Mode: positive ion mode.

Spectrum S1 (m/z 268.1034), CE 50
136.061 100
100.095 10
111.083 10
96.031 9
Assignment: Composition C10H14N5O4+; not identified further. Estimated probability 0.99. RT = 1122 s.
Possible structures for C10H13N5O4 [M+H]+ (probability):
- 0.15 2-(hydroxymethyl)-5-(2-imino-1H-purin-9-yl)oxolane-3,4-diol, N=c1nc2c(c[nH]1)ncn2C1OC(CO)C(O)C1O
- 0.05 Adenosine, Nc1ncnc2c1ncn2C1OC(CO)C(O)C1O
- 0.05 2-(6-aminopurin-9-yl)oxane-3,4,5-triol, Nc1ncnc2c1ncn2C1OCC(O)C(O)C1O
- 0.75 something else
Annotated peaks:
- 136.061 C5H6N5+

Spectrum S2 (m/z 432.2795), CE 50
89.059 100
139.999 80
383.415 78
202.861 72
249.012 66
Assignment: Not annotated. RT = 1123 s

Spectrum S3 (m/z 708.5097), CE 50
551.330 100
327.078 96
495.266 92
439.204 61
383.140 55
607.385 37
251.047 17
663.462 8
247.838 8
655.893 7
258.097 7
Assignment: Not annotated. RT = 1121 s

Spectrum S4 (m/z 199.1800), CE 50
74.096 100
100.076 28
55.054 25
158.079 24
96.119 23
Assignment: Likely formula C11H22N2O ([M+H]+, ion C11H23N2O+). Likely class: Organic carbonic acids and derivatives. Estimated probability 0.91. RT = 1123 s.
Possible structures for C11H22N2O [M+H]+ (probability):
- 0.44 3-cyclohexyl-1,1-diethylurea, CCN(CC)C(=O)NC1CCCCC1
- 0.56 something else
Annotated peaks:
- 100.076 C5H10NO+ (loss of C6H13N)
- 74.096 C4H12N+
- 55.054 C4H7+

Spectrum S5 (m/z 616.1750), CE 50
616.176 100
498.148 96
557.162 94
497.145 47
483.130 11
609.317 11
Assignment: Not annotated. RT = 1122 s

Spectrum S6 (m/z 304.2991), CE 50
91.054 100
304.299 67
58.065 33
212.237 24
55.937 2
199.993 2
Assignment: Benzododecinium, CCCCCCCCCCCC[N+](C)(C)Cc1ccccc1 or a close isomer (C21H38N, [M]+). Likely class: Benzene and substituted derivatives. Estimated probability 0.97. RT = 1121 s.
Possible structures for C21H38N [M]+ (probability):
- 0.97 Benzododecinium, CCCCCCCCCCCC[N+](C)(C)Cc1ccccc1
- 0.03 something else
Annotated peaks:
- 304.299 precursor
- 212.237 C14H30N+ (loss of C7H8)
- 91.054 C7H7+
- 58.065 C3H8N+

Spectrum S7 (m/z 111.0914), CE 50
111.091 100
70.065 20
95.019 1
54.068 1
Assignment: Composition C6H11N2+; not identified further. Estimated probability 0.99. RT = 1121 s.
Annotated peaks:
- 111.091 precursor
- 70.065 C4H8N+ (loss of C2H3N)

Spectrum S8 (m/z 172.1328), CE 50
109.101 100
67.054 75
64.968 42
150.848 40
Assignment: Composition C9H18NO2+; not identified further. Estimated probability 0.99. RT = 1122 s.
Annotated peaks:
- 109.101 C8H13+ (loss of CH5NO2)
- 67.054 C5H7+

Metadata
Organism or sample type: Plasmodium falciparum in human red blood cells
Mass spectrometer: Thermo Orbitrap Exploris 240
Strain: PfD7-GFP
Health: infected
Material: red blood cells
Dose: 41 µM
Time: 8 h
Sample: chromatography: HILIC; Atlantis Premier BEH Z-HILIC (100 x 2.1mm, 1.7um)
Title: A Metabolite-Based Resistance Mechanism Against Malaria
